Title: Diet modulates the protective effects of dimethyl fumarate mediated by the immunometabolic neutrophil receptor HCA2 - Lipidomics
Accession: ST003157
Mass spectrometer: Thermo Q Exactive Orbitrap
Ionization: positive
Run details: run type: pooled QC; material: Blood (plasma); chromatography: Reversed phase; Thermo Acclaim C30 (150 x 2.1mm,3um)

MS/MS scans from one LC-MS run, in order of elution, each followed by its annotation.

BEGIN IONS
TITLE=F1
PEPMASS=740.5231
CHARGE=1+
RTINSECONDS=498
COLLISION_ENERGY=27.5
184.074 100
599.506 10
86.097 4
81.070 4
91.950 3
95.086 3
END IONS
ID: The ion is C41H75NO8P+. Class: Glycerophospholipids. (p = 1.00).
Fragment ions: 184.074 C5H15NO4P+; 599.506 C39H67O4+

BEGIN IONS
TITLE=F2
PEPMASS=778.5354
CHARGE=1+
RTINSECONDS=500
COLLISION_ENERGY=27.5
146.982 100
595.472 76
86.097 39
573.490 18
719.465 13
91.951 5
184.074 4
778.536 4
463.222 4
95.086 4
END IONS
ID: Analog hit: PC 34:1 | [M+Na]+ | delta -4.0313 | -H4. (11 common, 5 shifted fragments) So [M+Na]+ of C42H78NO8P. Reads as four fewer hydrogens (two more double bonds or rings). The formula is firmer than the structure.
Fragment ions: 86.097 C5H12N+; 95.086 C7H11+; 146.982 C2H5NaO4P+; 463.222 C23H37NaO6P+; 719.465 C39H69NaO8P+ (C3H9N lost); 778.536 precursor

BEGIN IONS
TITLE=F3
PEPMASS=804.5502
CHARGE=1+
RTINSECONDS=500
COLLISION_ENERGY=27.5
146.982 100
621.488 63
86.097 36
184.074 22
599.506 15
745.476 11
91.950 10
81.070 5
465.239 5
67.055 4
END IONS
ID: Likely formula C44H80NO8P ([M+Na]+, ion C44H80NNaO8P+). Class: Glycerophospholipids. (p = 0.94).
Fragment ions: 81.070 C6H9+; 86.097 C5H12N+; 146.982 C2H5NaO4P+; 745.476 C41H71NaO8P+ (C3H9N lost)

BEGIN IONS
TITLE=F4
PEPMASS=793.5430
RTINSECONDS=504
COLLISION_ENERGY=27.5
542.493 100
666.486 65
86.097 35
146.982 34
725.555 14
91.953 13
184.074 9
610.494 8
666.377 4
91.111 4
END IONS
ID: No confident match or formula.

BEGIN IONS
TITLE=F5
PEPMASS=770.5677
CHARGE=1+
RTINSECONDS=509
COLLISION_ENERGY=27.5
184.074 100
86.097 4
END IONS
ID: The ion is C43H81NO8P+. Class: Glycerophospholipids. (p = 0.99).
Fragment ions: 184.074 C5H15NO4P+

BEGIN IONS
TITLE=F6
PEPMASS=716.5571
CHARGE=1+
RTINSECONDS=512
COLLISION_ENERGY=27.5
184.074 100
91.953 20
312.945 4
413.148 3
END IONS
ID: Level 3: PC O-32:2 | C40H78NO7P | [M+H]+. Sum composition; the individual chains are not resolved.
Fragment ions: 184.074 C5H15NO4P+

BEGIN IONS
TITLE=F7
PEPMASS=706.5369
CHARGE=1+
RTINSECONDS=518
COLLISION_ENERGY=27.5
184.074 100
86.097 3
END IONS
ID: [M+H]+ of PC 30:0, C38H76NO8P. (p = 0.93).
Fragment ions: 184.074 C5H15NO4P+

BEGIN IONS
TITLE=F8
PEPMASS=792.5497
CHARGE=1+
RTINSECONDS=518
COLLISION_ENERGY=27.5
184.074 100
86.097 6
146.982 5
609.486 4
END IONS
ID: Best ion formula, uncertain: C45H79NO8P+.
Fragment ions: 86.097 C5H12N+; 184.074 C5H15NO4P+

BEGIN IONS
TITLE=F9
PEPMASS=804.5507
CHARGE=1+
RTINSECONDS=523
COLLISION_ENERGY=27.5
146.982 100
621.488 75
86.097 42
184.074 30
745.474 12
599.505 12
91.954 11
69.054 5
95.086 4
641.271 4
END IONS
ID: The ion is C44H80NNaO8P+. Class: Glycerophospholipids. (p = 0.96).
Fragment ions: 86.097 C5H12N+; 95.086 C7H11+; 146.982 C2H5NaO4P+

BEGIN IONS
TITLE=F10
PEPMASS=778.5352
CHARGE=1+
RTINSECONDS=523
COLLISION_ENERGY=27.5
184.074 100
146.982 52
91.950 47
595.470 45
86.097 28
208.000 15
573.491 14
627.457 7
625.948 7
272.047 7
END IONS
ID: The ion is C42H78NNaO8P+. Class: Glycerophospholipids. (p = 0.97).
Fragment ions: 86.097 C5H12N+; 146.982 C2H5NaO4P+; 208.000 C3H8NNaO6P+

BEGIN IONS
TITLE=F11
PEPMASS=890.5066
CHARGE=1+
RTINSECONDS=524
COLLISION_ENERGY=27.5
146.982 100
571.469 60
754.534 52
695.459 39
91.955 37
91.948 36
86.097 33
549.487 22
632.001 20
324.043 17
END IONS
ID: No confident match or formula.

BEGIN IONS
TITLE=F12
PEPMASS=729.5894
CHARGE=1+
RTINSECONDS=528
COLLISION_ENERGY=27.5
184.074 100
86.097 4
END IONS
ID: sphingomyelin; SM 36:2;O2; C41H81N2O6P; [M+H]+.
Fragment ions: 86.097 C5H12N+; 184.074 C5H15NO4P+

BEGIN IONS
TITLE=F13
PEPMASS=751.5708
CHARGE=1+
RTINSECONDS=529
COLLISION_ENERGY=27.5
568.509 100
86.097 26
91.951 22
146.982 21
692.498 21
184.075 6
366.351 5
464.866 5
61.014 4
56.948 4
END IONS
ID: Likely formula C41H81N2O6P ([M+Na]+, ion C41H81N2NaO6P+). Class: Sphingolipids. (p = 0.94).
Fragment ions: 86.097 C5H12N+; 692.498 C38H72NNaO6P+ (C3H9N lost)

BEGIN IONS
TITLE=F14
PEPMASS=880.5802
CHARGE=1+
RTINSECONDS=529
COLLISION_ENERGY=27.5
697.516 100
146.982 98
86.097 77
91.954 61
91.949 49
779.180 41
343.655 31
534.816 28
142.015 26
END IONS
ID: [M+Na]+ of PC 42:8, C50H84NO8P. Another ion of the same compound would help confirm this. (p = 0.90).
Fragment ions: 86.097 C5H12N+; 142.015 C5H4NO4+; 146.982 C2H5NaO4P+

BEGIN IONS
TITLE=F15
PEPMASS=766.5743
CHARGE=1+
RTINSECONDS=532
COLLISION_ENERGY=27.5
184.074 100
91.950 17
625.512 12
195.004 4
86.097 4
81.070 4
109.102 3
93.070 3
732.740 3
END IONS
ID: Level 3: PC O-36:5 | C44H80NO7P | [M+H]+.
Fragment ions: 86.097 C5H12N+; 184.074 C5H15NO4P+

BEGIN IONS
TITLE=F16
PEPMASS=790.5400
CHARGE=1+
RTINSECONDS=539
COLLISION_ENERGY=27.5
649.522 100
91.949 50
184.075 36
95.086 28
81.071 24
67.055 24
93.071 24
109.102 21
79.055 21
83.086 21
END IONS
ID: The ion is C45H77NO8P+. Class: Glycerophospholipids. (p = 0.99).
Fragment ions: 67.055 C5H7+; 79.055 C6H7+; 81.071 C6H9+; 83.086 C6H11+; 93.071 C7H9+; 95.086 C7H11+; 109.102 C8H13+; 184.075 C5H15NO4P+; 649.522 C43H69O4+

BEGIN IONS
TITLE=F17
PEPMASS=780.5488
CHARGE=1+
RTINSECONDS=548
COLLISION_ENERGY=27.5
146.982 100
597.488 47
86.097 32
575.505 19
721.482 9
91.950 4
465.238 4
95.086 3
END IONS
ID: The ion is C42H80NNaO8P+. Class: Glycerophospholipids. (p = 0.99).
Fragment ions: 86.097 C5H12N+; 146.982 C2H5NaO4P+; 721.482 C39H71NaO8P+ (C3H9N lost)

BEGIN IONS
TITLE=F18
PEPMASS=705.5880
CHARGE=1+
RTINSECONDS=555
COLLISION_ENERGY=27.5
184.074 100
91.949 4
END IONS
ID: Fragments are those of a sphingomyelin. Mass fits SM 34:0;O2, C39H81N2O6P, as [M+H]+.
Fragment ions: 184.074 C5H15NO4P+

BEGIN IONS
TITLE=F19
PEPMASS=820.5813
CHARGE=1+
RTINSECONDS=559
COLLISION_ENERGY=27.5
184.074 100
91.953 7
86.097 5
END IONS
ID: The ion is C47H83NO8P+. Class: Glycerophospholipids. (p = 0.97).
Fragment ions: 86.097 C5H12N+; 184.074 C5H15NO4P+

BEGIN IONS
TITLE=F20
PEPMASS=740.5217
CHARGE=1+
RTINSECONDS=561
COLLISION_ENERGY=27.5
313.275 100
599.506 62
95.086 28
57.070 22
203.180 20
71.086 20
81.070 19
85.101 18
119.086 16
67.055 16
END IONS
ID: The ion is C41H75NO8P+. Class: Glycerophospholipids. (p = 1.00).
Fragment ions: 57.070 C4H9+; 67.055 C5H7+; 71.086 C5H11+; 81.070 C6H9+; 85.101 C6H13+; 95.086 C7H11+; 119.086 C9H11+; 203.180 C15H23+; 313.275 C19H37O3+; 599.506 C39H67O4+

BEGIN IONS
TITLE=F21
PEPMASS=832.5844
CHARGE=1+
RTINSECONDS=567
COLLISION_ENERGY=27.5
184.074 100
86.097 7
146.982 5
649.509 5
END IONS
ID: Likely formula C48H82NO8P ([M+H]+, ion C48H83NO8P+). Class: Glycerophospholipids. (p = 0.99).
Fragment ions: 86.097 C5H12N+; 184.074 C5H15NO4P+

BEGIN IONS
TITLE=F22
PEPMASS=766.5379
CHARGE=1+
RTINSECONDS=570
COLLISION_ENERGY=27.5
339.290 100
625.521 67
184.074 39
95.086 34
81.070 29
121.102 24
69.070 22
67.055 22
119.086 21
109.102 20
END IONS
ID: The ion is C43H77NO8P+. Class: Glycerophospholipids. (p = 1.00).
Fragment ions: 67.055 C5H7+; 69.070 C5H9+; 81.070 C6H9+; 95.086 C7H11+; 109.102 C8H13+; 119.086 C9H11+; 121.102 C9H13+; 184.074 C5H15NO4P+; 339.290 C21H39O3+; 625.521 C41H69O4+

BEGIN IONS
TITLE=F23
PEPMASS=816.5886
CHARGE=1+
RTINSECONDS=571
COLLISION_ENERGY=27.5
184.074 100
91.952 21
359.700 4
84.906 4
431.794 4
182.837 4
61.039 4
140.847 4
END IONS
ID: [M+H]+ of PC O-40:8, C48H82NO7P (rule-based lipid annotation).
Fragment ions: 184.074 C5H15NO4P+

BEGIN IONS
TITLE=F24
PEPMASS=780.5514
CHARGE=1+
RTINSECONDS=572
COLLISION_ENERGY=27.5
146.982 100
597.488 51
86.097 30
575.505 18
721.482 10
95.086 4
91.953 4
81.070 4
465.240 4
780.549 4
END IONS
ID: The ion is C42H80NNaO8P+. Class: Glycerophospholipids. (p = 0.99).
Fragment ions: 86.097 C5H12N+; 95.086 C7H11+; 146.982 C2H5NaO4P+; 721.482 C39H71NaO8P+ (C3H9N lost); 780.549 precursor

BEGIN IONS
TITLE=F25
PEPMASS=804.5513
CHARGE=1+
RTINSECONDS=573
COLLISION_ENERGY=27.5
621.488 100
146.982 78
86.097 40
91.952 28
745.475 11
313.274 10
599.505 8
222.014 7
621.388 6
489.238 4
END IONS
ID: Likely formula C44H80NO8P ([M+Na]+, ion C44H80NNaO8P+). Class: Glycerophospholipids. (p = 0.91).
Fragment ions: 86.097 C5H12N+; 146.982 C2H5NaO4P+; 222.014 C4H10NNaO6P+; 313.274 C19H37O3+; 489.238 C25H39NaO6P+; 621.388 C33H59NaO7P+; 745.475 C41H71NaO8P+ (C3H9N lost)

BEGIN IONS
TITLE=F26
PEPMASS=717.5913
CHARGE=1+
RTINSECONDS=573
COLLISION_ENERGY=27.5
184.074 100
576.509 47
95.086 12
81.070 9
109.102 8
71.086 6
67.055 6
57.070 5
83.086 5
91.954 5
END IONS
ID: Likely formula C40H81N2O6P ([M+H]+, ion C40H82N2O6P+). Class: Sphingolipids. (p = 0.94).
Fragment ions: 57.070 C4H9+; 67.055 C5H7+; 71.086 C5H11+; 81.070 C6H9+; 83.086 C6H11+; 95.086 C7H11+; 109.102 C8H13+; 184.074 C5H15NO4P+

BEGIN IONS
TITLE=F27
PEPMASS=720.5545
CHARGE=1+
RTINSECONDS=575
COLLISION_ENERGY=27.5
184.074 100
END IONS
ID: The ion is C39H79NO8P+. Class: Glycerophospholipids. (p = 1.00).
Fragment ions: 184.074 C5H15NO4P+

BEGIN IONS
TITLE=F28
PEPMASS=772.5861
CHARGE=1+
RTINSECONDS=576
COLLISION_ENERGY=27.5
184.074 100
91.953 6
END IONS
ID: The ion is C43H83NO8P+. Class: Glycerophospholipids. (p = 0.98).
Fragment ions: 184.074 C5H15NO4P+

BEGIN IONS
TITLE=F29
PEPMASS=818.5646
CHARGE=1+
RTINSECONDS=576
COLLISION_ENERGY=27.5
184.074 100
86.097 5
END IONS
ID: Likely formula C47H80NO8P ([M+H]+, ion C47H81NO8P+). Class: Glycerophospholipids. (p = 0.94).
Fragment ions: 86.097 C5H12N+; 184.074 C5H15NO4P+

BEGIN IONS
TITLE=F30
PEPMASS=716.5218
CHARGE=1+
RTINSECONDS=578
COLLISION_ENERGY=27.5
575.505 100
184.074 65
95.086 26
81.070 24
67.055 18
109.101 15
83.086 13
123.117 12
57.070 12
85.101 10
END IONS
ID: The ion is C39H75NO8P+. Class: Glycerophospholipids. (p = 1.00).
Fragment ions: 57.070 C4H9+; 67.055 C5H7+; 81.070 C6H9+; 83.086 C6H11+; 85.101 C6H13+; 95.086 C7H11+; 109.101 C8H13+; 123.117 C9H15+; 184.074 C5H15NO4P+; 575.505 C37H67O4+
